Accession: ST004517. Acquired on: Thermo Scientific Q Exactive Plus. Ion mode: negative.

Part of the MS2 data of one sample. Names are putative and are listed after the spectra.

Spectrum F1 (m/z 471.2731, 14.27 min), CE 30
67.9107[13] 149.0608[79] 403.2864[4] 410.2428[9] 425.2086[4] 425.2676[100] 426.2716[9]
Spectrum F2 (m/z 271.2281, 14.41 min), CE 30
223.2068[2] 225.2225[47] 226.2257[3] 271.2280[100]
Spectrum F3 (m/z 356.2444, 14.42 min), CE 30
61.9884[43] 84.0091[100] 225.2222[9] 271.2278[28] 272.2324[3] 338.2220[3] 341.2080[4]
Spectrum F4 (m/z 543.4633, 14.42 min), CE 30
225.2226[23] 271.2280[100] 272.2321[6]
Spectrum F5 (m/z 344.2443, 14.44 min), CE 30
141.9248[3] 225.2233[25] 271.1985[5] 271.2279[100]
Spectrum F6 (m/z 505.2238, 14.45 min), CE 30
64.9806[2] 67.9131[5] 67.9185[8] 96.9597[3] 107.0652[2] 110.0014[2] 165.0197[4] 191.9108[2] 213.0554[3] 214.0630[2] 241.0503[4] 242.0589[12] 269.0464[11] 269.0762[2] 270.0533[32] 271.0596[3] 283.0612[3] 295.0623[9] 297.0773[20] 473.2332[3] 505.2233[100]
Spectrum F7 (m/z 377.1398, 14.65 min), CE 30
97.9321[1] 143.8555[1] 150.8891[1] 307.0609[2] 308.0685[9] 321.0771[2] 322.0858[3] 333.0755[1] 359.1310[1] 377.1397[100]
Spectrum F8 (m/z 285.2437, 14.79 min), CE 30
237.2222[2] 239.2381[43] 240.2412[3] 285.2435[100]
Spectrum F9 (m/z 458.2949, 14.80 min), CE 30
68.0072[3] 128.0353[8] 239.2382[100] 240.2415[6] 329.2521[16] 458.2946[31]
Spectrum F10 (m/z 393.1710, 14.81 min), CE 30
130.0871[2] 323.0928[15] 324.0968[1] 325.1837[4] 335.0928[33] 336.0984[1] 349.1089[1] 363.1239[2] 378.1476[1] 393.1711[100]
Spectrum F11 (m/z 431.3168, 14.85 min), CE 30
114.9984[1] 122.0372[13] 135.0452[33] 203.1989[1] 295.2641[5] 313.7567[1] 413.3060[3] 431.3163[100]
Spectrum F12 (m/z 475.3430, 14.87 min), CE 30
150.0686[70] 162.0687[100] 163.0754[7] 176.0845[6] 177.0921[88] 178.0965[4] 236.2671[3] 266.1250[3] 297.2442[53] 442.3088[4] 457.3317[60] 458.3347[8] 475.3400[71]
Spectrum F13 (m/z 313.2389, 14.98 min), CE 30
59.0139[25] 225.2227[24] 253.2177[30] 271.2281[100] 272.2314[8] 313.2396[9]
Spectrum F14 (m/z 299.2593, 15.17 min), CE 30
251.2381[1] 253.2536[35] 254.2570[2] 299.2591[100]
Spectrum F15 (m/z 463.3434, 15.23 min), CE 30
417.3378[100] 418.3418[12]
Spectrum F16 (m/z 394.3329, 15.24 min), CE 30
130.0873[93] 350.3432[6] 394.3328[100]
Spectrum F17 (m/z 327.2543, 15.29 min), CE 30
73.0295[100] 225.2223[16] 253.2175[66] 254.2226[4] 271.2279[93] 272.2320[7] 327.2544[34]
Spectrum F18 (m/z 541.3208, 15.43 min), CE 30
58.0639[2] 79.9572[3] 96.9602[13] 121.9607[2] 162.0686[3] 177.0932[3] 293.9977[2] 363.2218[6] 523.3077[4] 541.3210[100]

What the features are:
F1 (471.2731): Ion formula C26H40NaO6-; adduct and structure open. This ion alone may not settle the call. Confidence 0.92.
Assigned peaks: 425.2676 C25H38NaO4- loss of CH2O2; 149.0608 C9H9O2-
F2 (271.2281): Ion formula C16H31O3-; adduct and structure open. Confidence 1.00.
Assigned peaks: 271.2280 C16H31O3- precursor; 225.2225 C15H29O- loss of CH2O2
F3 (356.2444): Formula only (level 4): ion C19H34NO5-; adduct uncertain.
Assigned peaks: 271.2278 C16H31O3- loss of C3H3NO2; 225.2222 C15H29O-; 84.0091 C3H2NO2-
F4 (543.4633): Ion formula C32H63O6-; adduct and structure open. Class: Fatty Acyls.
Assigned peaks: 271.2280 C16H31O3-; 225.2226 C15H29O-
F5 (344.2443): Ion formula C18H34NO5-; adduct and structure open. Confidence 0.98.
Assigned peaks: 271.2279 C16H31O3- loss of C2H3NO2
Possible structures for C16H31NO3 [M+CH3COO]- (probability): Gly-C14:0, CCCCCCCCCCCCCC(=O)NCC(=O)O: 11%; not listed: 89%
F6 (505.2238): Likely formula C30H34O7 ([M-H]-, ion C30H33O7-).
Assigned peaks: 505.2233 C30H33O7- precursor; 297.0773 C17H13O5-; 283.0612 C16H11O5-; 270.0533 C15H10O5-•; 242.0589 C14H10O4-•; 241.0503 C14H9O4-; 213.0554 C13H9O3-; 165.0197 C8H5O4-
F7 (377.1398): Likely formula C23H22O5 ([M-H]-, ion C23H21O5-). Class: Benzopyrans.
Assigned peaks: 377.1397 C23H21O5- precursor; 333.0755 C20H13O5- loss of C3H8; 321.0771 C19H13O5- loss of C4H8; 308.0685 C18H12O5-•; 307.0609 C18H11O5- loss of C5H10
Possible structures for C23H22O5 [M-H]- (probability): Trapezifolixanthone, CC(C)=CCc1c2c(c(O)c3c(=O)c4cccc(O)c4oc13)C=CC(C)(C)O2: 20%; demethylcalabaxanthone, CC(C)=CCc1c(O)ccc2oc3cc4c(c(O)c3c(=O)c12)C=CC(C)(C)O4: 11%; brasixanthone B, CC(C)=CCc1c2c(c(O)c3c(=O)c4cc(O)ccc4oc13)C=CC(C)(C)O2: 7%; Dulcisxanthone H, CC(C)=CCc1ccc2c(=O)c3c(O)cc4c(c3oc2c1O)OC(C)(C)C=C4: 6%; Nigrolineaxanthone k, CC(C)=CCc1ccc(O)c2oc3cc4c(c(O)c3c(=O)c12)C=CC(C)(C)O4: 5%; not listed: 51%
F8 (285.2437): Ion formula C17H33O3-; adduct and structure open. Confidence 1.00.
Assigned peaks: 285.2435 C17H33O3- precursor; 239.2381 C16H31O- loss of CH2O2; 237.2222 C16H29O- loss of CH4O2
F9 (458.2949): Best formula C24H45NO5S as [M-H]-; not identified further.
Assigned peaks: 458.2946 C24H44NO5S- precursor; 329.2521 C19H37O2S-; 239.2382 C16H31O-; 128.0353 C5H6NO3-
F10 (393.1710): Likely formula C24H26O5 ([M-H]-, ion C24H25O5-).
Assigned peaks: 393.1711 C24H25O5- precursor; 363.1239 C22H19O5- loss of C2H6; 349.1089 C21H17O5- loss of C3H8; 335.0928 C20H15O5- loss of C4H10; 323.0928 C19H15O5- loss of C5H10
Possible structures for C24H26O5 [M-H]- (probability): cudraxanthone G, COc1c(CC=C(C)C)c(O)c2c(=O)c3cccc(O)c3oc2c1CC=C(C)C: 11%; COc1ccc2oc3cc(O)c(CC=C(C)C)c(O)c3c(=O)c2c1CC=C(C)C: 4%; not listed: 85%
F11 (431.3168): Likely formula C27H44O4 ([M-H]-, ion C27H43O4-). Confidence 1.00.
Assigned peaks: 431.3163 C27H43O4- precursor; 413.3060 C27H41O3- loss of H2O; 295.2641 C19H35O2-; 135.0452 C8H7O2-; 122.0372 C7H6O2-•
Possible structures for C27H44O4 [M-H]- (probability): Cc1cc(O)cc2c1OC(C)(CCCC(C)CCCC(C)CCCC(C)C(=O)O)CC2: 48%; not listed: 52%
F12 (475.3430): Ion formula C29H47O5-; adduct and structure open. Class: Prenol lipids.
Assigned peaks: 475.3400 C29H47O5- precursor; 457.3317 C29H45O4- loss of H2O; 297.2442 C18H33O3-; 177.0921 C11H13O2-; 163.0754 C10H11O2-; 162.0687 C10H10O2-•; 150.0686 C9H10O2-•
F13 (313.2389): Ion formula C18H33O4-; adduct and structure open. Class: Fatty Acyls. Confidence 1.00.
Assigned peaks: 313.2396 C18H33O4- precursor; 271.2281 C16H31O3- loss of C2H2O; 253.2177 C16H29O2- loss of C2H4O2; 225.2227 C15H29O- loss of C3H4O3; 59.0139 C2H3O2-
F14 (299.2593): Ion formula C18H35O3-; adduct and structure open. Class: Fatty Acyls. Confidence 1.00.
Assigned peaks: 299.2591 C18H35O3- precursor; 253.2536 C17H33O- loss of CH2O2
F15 (463.3434): Ion formula C28H47O5-; adduct and structure open. Confidence 0.95.
Assigned peaks: 417.3378 C27H45O3- loss of CH2O2
F16 (394.3329): Likely formula C24H45NO3 ([M-H]-, ion C24H44NO3-). Class: Carboxylic acids and derivatives.
Assigned peaks: 394.3328 C24H44NO3- precursor; 350.3432 C23H44NO- loss of CO2; 130.0873 C6H12NO2-
F17 (327.2543): Ion formula C19H35O4-; adduct and structure open. Confidence 1.00.
Assigned peaks: 327.2544 C19H35O4- precursor; 271.2279 C16H31O3- loss of C3H4O; 253.2175 C16H29O2- loss of C3H6O2; 225.2223 C15H29O-; 73.0295 C3H5O2-
F18 (541.3208): Ion formula C29H49O7S-; adduct and structure open. Confidence 0.99.
Assigned peaks: 541.3210 C29H49O7S- precursor; 523.3077 C29H47O6S- loss of H2O; 363.2218 C18H35O5S-; 162.0686 C10H10O2-•; 96.9602 HO4S-
